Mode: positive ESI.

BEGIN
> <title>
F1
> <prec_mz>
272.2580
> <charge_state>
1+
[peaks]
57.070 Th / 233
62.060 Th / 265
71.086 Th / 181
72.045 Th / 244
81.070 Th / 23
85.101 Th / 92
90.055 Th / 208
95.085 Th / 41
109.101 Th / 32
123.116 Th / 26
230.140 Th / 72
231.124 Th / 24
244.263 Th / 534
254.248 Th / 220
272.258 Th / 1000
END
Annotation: Fragments are those of a N-acylethanolamine. Mass fits NAE 14:0, C16H33NO2, as [M+H]+. Elutes at 4.6 min.
Peak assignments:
57.070 C4H9+
62.060 C2H8NO+
71.086 C5H11+
72.045 C3H6NO+
81.070 C6H9+ (loss of C10H25NO2)
85.101 C6H13+ (loss of C10H21NO2)
90.055 C3H8NO2+ (loss of C13H26)
95.085 C7H11+ (loss of C9H23NO2)
109.101 C8H13+ (loss of C8H21NO2)
123.116 C9H15+ (loss of C7H19NO2)
244.263 C15H34NO+ (loss of CO)
254.248 C16H32NO+ (loss of H2O)
272.258 precursor

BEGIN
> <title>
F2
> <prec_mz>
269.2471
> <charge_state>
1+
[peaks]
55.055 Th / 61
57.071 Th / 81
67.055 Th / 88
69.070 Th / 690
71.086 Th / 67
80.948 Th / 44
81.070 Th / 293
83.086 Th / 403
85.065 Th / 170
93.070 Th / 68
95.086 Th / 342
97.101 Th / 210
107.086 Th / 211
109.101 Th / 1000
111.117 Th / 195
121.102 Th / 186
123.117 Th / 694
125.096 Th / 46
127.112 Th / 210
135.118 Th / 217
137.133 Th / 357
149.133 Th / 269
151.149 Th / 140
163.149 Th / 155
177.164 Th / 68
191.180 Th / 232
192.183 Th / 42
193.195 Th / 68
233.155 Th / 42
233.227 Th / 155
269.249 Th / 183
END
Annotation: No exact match. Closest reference: FA 16:1 ([M+H]+ 255.2319), shifted by +14.0157 (+CH2). 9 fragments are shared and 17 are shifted. Formula C17H32O2, [M+H]+. Reads as one more CH2 (methylated form or homolog). The link is tentative. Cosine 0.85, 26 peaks. Elutes at 4.6 min.
Peak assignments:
55.055 C4H7+
57.071 C4H9+
67.055 C5H7+
69.070 C5H9+
71.086 C5H11+ (loss of C12H22O2)
81.070 C6H9+ (loss of C11H24O2)
83.086 C6H11+ (loss of C11H22O2)
85.065 C5H9O+ (loss of C12H24O)
93.070 C7H9+ (loss of C10H24O2)
95.086 C7H11+ (loss of C10H22O2)
97.101 C7H13+ (loss of C10H20O2)
107.086 C8H11+ (loss of C9H22O2)
109.101 C8H13+ (loss of C9H20O2)
111.117 C8H15+ (loss of C9H18O2)
121.102 C9H13+ (loss of C8H20O2)
123.117 C9H15+ (loss of C8H18O2)
125.096 C8H13O+ (loss of C9H20O)
127.112 C8H15O+ (loss of C9H18O)
135.118 C10H15+ (loss of C7H18O2)
137.133 C10H17+ (loss of C7H16O2)
151.149 C11H19+ (loss of C6H14O2)
191.180 C14H23+ (loss of C3H10O2)
269.249 precursor

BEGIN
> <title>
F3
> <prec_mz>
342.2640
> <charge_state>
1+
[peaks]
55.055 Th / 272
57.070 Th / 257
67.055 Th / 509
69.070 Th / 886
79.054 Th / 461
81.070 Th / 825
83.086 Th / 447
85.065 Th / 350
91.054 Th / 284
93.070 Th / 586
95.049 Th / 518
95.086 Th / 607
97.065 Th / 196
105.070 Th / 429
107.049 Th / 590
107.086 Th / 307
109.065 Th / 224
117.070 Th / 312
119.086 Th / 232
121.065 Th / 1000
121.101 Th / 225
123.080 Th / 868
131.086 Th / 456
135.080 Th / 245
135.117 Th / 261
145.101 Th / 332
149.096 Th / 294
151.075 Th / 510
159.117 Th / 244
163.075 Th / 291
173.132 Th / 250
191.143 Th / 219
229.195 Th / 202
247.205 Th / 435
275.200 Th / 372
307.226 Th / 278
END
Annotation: Composition C19H36NO4+; not identified further. (p = 0.97). Elutes at 4.6 min.
Peak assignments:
55.055 C4H7+
57.070 C4H9+
67.055 C5H7+
69.070 C5H9+
79.054 C6H7+
81.070 C6H9+
83.086 C6H11+
85.065 C5H9O+
91.054 C7H7+
93.070 C7H9+
95.049 C6H7O+
95.086 C7H11+
97.065 C6H9O+
105.070 C8H9+
107.049 C7H7O+
107.086 C8H11+
109.065 C7H9O+
117.070 C9H9+
119.086 C9H11+
121.065 C8H9O+
121.101 C9H13+
123.080 C8H11O+
131.086 C10H11+
135.080 C9H11O+
135.117 C10H15+
145.101 C11H13+ (loss of C8H23NO4)
149.096 C10H13O+ (loss of C9H23NO3)
151.075 C9H11O2+ (loss of C10H25NO2)
159.117 C12H15+ (loss of C7H21NO4)
163.075 C10H11O2+ (loss of C9H25NO2)
173.132 C13H17+ (loss of C6H19NO4)
229.195 C17H25+ (loss of C2H11NO4)
247.205 C17H27O+ (loss of C2H9NO3)
275.200 C18H27O2+ (loss of CH9NO2)
307.226 C19H31O3+ (loss of H2O + NH3)

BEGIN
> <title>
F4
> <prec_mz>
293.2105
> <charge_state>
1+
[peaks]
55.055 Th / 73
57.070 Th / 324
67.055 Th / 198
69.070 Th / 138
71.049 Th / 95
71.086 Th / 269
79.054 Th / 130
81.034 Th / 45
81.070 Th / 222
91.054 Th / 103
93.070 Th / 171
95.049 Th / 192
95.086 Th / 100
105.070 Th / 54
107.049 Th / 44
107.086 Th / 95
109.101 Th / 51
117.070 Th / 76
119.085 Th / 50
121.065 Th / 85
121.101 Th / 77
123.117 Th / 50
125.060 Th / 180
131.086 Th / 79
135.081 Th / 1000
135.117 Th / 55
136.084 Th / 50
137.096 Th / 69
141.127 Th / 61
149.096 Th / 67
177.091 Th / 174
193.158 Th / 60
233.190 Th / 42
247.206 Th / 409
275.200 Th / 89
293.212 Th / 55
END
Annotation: Composition C18H29O3+; not identified further. (p = 1.00). Elutes at 4.6 min.
Peak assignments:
55.055 C4H7+
57.070 C4H9+
67.055 C5H7+
69.070 C5H9+
71.049 C4H7O+
71.086 C5H11+
79.054 C6H7+
81.034 C5H5O+
81.070 C6H9+
91.054 C7H7+
93.070 C7H9+
95.049 C6H7O+ (loss of C12H22O2)
95.086 C7H11+ (loss of C11H18O3)
105.070 C8H9+ (loss of C10H20O3)
107.049 C7H7O+ (loss of C11H22O2)
107.086 C8H11+ (loss of C10H18O3)
109.101 C8H13+ (loss of C10H16O3)
117.070 C9H9+ (loss of C9H20O3)
119.085 C9H11+ (loss of C9H18O3)
121.065 C8H9O+ (loss of C10H20O2)
121.101 C9H13+ (loss of C9H16O3)
123.117 C9H15+ (loss of C9H14O3)
125.060 C7H9O2+ (loss of C11H20O)
131.086 C10H11+ (loss of C8H18O3)
135.081 C9H11O+ (loss of C9H18O2)
135.117 C10H15+ (loss of C8H14O3)
137.096 C9H13O+ (loss of C9H16O2)
141.127 C9H17O+ (loss of C9H12O2)
149.096 C10H13O+ (loss of C8H16O2)
177.091 C11H13O2+ (loss of C7H16O)
193.158 C13H21O+ (loss of C5H8O2)
233.190 C16H25O+ (loss of C2H4O2)
247.206 C17H27O+ (loss of CH2O2)
275.200 C18H27O2+ (loss of H2O)
293.212 precursor

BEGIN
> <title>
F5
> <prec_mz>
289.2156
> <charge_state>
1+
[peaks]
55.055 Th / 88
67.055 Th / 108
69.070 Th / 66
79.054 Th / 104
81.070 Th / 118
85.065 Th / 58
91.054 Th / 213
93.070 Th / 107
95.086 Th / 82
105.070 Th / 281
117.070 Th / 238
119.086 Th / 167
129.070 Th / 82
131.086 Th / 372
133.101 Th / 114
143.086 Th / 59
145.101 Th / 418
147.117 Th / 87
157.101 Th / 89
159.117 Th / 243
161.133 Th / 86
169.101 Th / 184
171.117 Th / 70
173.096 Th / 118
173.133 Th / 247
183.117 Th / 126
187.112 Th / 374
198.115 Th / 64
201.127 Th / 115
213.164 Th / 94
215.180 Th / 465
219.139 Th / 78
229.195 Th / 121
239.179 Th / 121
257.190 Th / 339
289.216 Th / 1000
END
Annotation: Composition C19H29O2+; not identified further. (p = 1.00). Elutes at 4.6 min.
Peak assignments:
55.055 C4H7+
67.055 C5H7+
69.070 C5H9+
79.054 C6H7+
81.070 C6H9+
85.065 C5H9O+
91.054 C7H7+ (loss of C12H22O2)
93.070 C7H9+ (loss of C12H20O2)
95.086 C7H11+ (loss of C12H18O2)
105.070 C8H9+ (loss of C11H20O2)
117.070 C9H9+ (loss of C10H20O2)
119.086 C9H11+ (loss of C10H18O2)
129.070 C10H9+ (loss of C9H20O2)
131.086 C10H11+ (loss of C9H18O2)
133.101 C10H13+ (loss of C9H16O2)
143.086 C11H11+ (loss of C8H18O2)
145.101 C11H13+ (loss of C8H16O2)
147.117 C11H15+ (loss of C8H14O2)
157.101 C12H13+ (loss of C7H16O2)
159.117 C12H15+ (loss of C7H14O2)
161.133 C12H17+ (loss of C7H12O2)
171.117 C13H15+ (loss of C6H14O2)
173.096 C12H13O+ (loss of C7H16O)
173.133 C13H17+ (loss of C6H12O2)
187.112 C13H15O+ (loss of C6H14O)
201.127 C14H17O+ (loss of C5H12O)
213.164 C16H21+ (loss of C3H8O2)
215.180 C16H23+ (loss of C3H6O2)
219.139 C14H19O2+ (loss of C5H10)
229.195 C17H25+ (loss of C2H4O2)
239.179 C18H23+ (loss of CH6O2)
257.190 C18H25O+ (loss of CH4O)
289.216 precursor

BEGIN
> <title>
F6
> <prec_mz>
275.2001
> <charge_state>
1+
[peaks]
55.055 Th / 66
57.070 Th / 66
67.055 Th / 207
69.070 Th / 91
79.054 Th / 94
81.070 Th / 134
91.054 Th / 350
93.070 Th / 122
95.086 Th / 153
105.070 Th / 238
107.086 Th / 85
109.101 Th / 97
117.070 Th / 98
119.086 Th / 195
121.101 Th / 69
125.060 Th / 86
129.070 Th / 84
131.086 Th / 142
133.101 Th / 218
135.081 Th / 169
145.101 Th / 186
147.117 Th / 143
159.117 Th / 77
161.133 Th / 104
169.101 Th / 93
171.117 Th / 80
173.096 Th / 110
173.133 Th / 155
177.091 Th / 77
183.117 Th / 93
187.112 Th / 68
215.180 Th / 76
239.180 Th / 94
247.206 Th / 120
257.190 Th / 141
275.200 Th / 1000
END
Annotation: Composition C18H27O2+; not identified further. Class: Fatty Acyls. (p = 1.00). Elutes at 4.6 min.
Peak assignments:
55.055 C4H7+
57.070 C4H9+
67.055 C5H7+
69.070 C5H9+
79.054 C6H7+ (loss of C12H20O2)
81.070 C6H9+ (loss of C12H18O2)
91.054 C7H7+ (loss of C11H20O2)
93.070 C7H9+ (loss of C11H18O2)
95.086 C7H11+ (loss of C11H16O2)
105.070 C8H9+ (loss of C10H18O2)
107.086 C8H11+ (loss of C10H16O2)
109.101 C8H13+ (loss of C10H14O2)
117.070 C9H9+ (loss of C9H18O2)
119.086 C9H11+ (loss of C9H16O2)
121.101 C9H13+ (loss of C9H14O2)
125.060 C7H9O2+ (loss of C11H18)
129.070 C10H9+ (loss of C8H18O2)
131.086 C10H11+ (loss of C8H16O2)
133.101 C10H13+ (loss of C8H14O2)
135.081 C9H11O+ (loss of C9H16O)
145.101 C11H13+ (loss of C7H14O2)
147.117 C11H15+ (loss of C7H12O2)
159.117 C12H15+ (loss of C6H12O2)
161.133 C12H17+ (loss of C6H10O2)
171.117 C13H15+ (loss of C5H12O2)
173.096 C12H13O+ (loss of C6H14O)
173.133 C13H17+ (loss of C5H10O2)
177.091 C11H13O2+ (loss of C7H14)
187.112 C13H15O+ (loss of C5H12O)
215.180 C16H23+ (loss of C2H4O2)
239.180 C18H23+ (loss of 2 H2O)
247.206 C17H27O+ (loss of CO)
257.190 C18H25O+ (loss of H2O)
275.200 precursor

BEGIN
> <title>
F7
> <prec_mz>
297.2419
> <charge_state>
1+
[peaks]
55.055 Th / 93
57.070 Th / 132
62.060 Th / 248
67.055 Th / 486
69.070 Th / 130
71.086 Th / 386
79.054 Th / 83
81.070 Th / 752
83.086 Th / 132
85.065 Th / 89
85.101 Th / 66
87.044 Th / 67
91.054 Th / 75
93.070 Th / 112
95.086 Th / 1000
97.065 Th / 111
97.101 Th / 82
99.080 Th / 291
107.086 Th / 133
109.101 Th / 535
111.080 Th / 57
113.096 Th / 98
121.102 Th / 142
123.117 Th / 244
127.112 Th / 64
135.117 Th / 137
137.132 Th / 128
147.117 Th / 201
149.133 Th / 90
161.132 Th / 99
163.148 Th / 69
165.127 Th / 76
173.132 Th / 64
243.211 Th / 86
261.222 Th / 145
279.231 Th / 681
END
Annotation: Composition C18H33O3+; not identified further. (p = 1.00). Elutes at 4.6 min.
Peak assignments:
55.055 C4H7+
57.070 C4H9+
67.055 C5H7+
69.070 C5H9+
71.086 C5H11+
79.054 C6H7+
81.070 C6H9+
83.086 C6H11+
85.065 C5H9O+
85.101 C6H13+
87.044 C4H7O2+
91.054 C7H7+
93.070 C7H9+
95.086 C7H11+
97.065 C6H9O+
97.101 C7H13+
99.080 C6H11O+ (loss of C12H22O2)
107.086 C8H11+ (loss of C10H22O3)
109.101 C8H13+ (loss of C10H20O3)
111.080 C7H11O+ (loss of C11H22O2)
113.096 C7H13O+ (loss of C11H20O2)
121.102 C9H13+ (loss of C9H20O3)
123.117 C9H15+ (loss of C9H18O3)
127.112 C8H15O+ (loss of C10H18O2)
135.117 C10H15+ (loss of C8H18O3)
137.132 C10H17+ (loss of C8H16O3)
147.117 C11H15+ (loss of C7H18O3)
149.133 C11H17+ (loss of C7H16O3)
161.132 C12H17+ (loss of C6H16O3)
163.148 C12H19+ (loss of C6H14O3)
165.127 C11H17O+ (loss of C7H16O2)
243.211 C18H27+ (loss of 3 H2O)
261.222 C18H29O+ (loss of 2 H2O)
279.231 C18H31O2+ (loss of H2O)

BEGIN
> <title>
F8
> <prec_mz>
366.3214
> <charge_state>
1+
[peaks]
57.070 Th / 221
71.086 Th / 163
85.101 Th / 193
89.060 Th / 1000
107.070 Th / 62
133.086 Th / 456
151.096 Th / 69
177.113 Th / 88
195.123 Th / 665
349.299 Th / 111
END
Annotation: C19H44NO5+; most likely C19H40O5 as [M+NH4]+. No structure assigned. (p = 0.98). Elutes at 4.7 min.
Peak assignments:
57.070 C4H9+
71.086 C5H11+
85.101 C6H13+
107.070 C4H11O3+
151.096 C6H15O4+
195.123 C8H19O5+ (loss of C11H25N)
Ranked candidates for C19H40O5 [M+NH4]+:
0.49 2-[2-[2-(2-undecoxyethoxy)ethoxy]ethoxy]ethanol, CCCCCCCCCCCOCCOCCOCCOCCO
0.51 something else

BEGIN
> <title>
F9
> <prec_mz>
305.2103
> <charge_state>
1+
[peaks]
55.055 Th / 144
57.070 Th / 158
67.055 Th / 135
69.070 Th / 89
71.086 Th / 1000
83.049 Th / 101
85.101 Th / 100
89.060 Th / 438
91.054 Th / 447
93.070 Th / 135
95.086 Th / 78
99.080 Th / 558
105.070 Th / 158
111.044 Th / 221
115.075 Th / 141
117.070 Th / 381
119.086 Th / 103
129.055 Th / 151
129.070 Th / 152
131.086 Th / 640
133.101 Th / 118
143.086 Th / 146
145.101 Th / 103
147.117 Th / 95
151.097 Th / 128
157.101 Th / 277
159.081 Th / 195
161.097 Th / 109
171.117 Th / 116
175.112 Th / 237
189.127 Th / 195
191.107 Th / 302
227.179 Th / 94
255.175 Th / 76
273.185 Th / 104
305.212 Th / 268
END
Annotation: Composition C19H29O3+; not identified further. (p = 1.00). Elutes at 4.7 min.
Peak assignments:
55.055 C4H7+
57.070 C4H9+
67.055 C5H7+
69.070 C5H9+
71.086 C5H11+
83.049 C5H7O+
85.101 C6H13+
91.054 C7H7+
93.070 C7H9+
95.086 C7H11+
99.080 C6H11O+
105.070 C8H9+
111.044 C6H7O2+ (loss of C13H22O)
115.075 C6H11O2+ (loss of C13H18O)
117.070 C9H9+ (loss of C10H20O3)
119.086 C9H11+ (loss of C10H18O3)
129.055 C6H9O3+ (loss of C13H20)
129.070 C10H9+ (loss of C9H20O3)
131.086 C10H11+ (loss of C9H18O3)
133.101 C10H13+ (loss of C9H16O3)
143.086 C11H11+ (loss of C8H18O3)
145.101 C11H13+ (loss of C8H16O3)
147.117 C11H15+ (loss of C8H14O3)
157.101 C12H13+ (loss of C7H16O3)
159.081 C11H11O+ (loss of C8H18O2)
161.097 C11H13O+ (loss of C8H16O2)
171.117 C13H15+ (loss of C6H14O3)
175.112 C12H15O+ (loss of C7H14O2)
189.127 C13H17O+ (loss of C6H12O2)
191.107 C12H15O2+ (loss of C7H14O)
227.179 C17H23+ (loss of C2H6O3)
255.175 C18H23O+ (loss of CH6O2)
273.185 C18H25O2+ (loss of CH4O)
305.212 precursor

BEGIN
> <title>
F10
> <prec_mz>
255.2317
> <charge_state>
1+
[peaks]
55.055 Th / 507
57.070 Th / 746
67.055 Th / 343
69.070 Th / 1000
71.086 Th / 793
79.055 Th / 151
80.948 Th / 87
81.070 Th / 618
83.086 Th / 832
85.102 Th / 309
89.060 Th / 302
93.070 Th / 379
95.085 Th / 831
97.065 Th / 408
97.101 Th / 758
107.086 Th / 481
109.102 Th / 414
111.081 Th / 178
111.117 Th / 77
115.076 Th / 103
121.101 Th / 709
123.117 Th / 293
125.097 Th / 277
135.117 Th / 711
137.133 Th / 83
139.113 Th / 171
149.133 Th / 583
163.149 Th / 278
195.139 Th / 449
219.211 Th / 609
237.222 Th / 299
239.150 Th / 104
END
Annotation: Composition C16H31O2+; not identified further. Class: Fatty Acyls. (p = 1.00). Elutes at 4.7 min.
Peak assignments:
55.055 C4H7+
57.070 C4H9+ (loss of C12H22O2)
67.055 C5H7+ (loss of C11H24O2)
69.070 C5H9+ (loss of C11H22O2)
71.086 C5H11+ (loss of C11H20O2)
79.055 C6H7+ (loss of C10H24O2)
81.070 C6H9+ (loss of C10H22O2)
83.086 C6H11+ (loss of C10H20O2)
85.102 C6H13+ (loss of C10H18O2)
93.070 C7H9+ (loss of C9H22O2)
95.085 C7H11+ (loss of C9H20O2)
97.065 C6H9O+ (loss of C10H22O)
97.101 C7H13+ (loss of C9H18O2)
107.086 C8H11+ (loss of C8H20O2)
109.102 C8H13+ (loss of C8H18O2)
111.081 C7H11O+ (loss of C9H20O)
111.117 C8H15+ (loss of C8H16O2)
115.076 C6H11O2+ (loss of C10H20)
121.101 C9H13+ (loss of C7H18O2)
123.117 C9H15+ (loss of C7H16O2)
125.097 C8H13O+ (loss of C8H18O)
135.117 C10H15+ (loss of C6H16O2)
137.133 C10H17+ (loss of C6H14O2)
139.113 C9H15O+ (loss of C7H16O)
219.211 C16H27+ (loss of 2 H2O)
237.222 C16H29O+ (loss of H2O)

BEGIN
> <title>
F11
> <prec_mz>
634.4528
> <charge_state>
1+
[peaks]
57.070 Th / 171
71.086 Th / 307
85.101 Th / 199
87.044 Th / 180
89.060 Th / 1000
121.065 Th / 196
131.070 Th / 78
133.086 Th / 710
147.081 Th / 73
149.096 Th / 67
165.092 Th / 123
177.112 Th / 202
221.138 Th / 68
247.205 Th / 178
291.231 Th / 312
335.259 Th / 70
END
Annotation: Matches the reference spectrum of Nonoxynol-9. Formula C33H60O10, ion [M+NH4]+, structure CCCCCCCCCc1ccc(OCCOCCOCCOCCOCCOCCOCCOCCOCCO)cc1. Elutes at 4.7 min.
Peak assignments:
57.070 C4H9+ from *CCCC
71.086 C5H11+ from *CCCCC
85.101 C6H13+ from *CCCCCC
87.044 C4H7O2+
89.060 C4H9O2+ from *CCOCCO
121.065 C8H9O+
131.070 C6H11O3+
133.086 C6H13O3+ from *CCOCCOCCO
147.081 C10H11O+
149.096 C10H13O+
165.092 C10H13O2+
177.112 C8H17O4+ from *CCOCCOCCOCCO
221.138 C10H21O5+ from *CCOCCOCCOCCOCCO
247.205 C17H27O+ from *CCOc1ccc(CCCCCCCCC)cc1
291.231 C19H31O2+ from *CCOCCOc1ccc(CCCCCCCCC)cc1
335.259 C21H35O3+ from *CCOCCOCCOc1ccc(CCCCCCCCC)cc1

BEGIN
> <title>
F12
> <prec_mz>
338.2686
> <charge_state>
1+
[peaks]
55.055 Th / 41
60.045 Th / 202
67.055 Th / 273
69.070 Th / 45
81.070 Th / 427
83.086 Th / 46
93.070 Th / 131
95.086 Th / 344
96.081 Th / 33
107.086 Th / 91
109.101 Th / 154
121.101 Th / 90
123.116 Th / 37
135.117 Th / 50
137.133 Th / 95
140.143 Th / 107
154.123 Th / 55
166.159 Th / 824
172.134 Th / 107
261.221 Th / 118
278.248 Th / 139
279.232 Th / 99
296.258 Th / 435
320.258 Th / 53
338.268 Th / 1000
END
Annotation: Composition C20H36NO3+; not identified further. (p = 1.00). Elutes at 4.7 min.
Peak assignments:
55.055 C4H7+
60.045 C2H6NO+
67.055 C5H7+
69.070 C5H9+
81.070 C6H9+
83.086 C6H11+
93.070 C7H9+
95.086 C7H11+
96.081 C6H10N+
107.086 C8H11+
109.101 C8H13+
121.101 C9H13+
123.116 C9H15+
135.117 C10H15+
137.133 C10H17+
140.143 C9H18N+ (loss of C11H18O3)
154.123 C9H16NO+ (loss of C11H20O2)
166.159 C11H20N+ (loss of C9H16O3)
172.134 C9H18NO2+ (loss of C11H18O)
261.221 C18H29O+ (loss of C2H7NO2)
278.248 C18H32NO+ (loss of C2H4O2)
279.232 C18H31O2+ (loss of C2H5NO)
296.258 C18H34NO2+ (loss of C2H2O)
320.258 C20H34NO2+ (loss of H2O)
338.268 precursor

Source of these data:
Source given for the study: environmental samples
MS platform: Q Exactive
Preparation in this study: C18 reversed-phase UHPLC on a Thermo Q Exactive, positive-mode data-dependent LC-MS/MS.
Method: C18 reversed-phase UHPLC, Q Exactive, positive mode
Project: EMP 500 Metabolomics
Tags: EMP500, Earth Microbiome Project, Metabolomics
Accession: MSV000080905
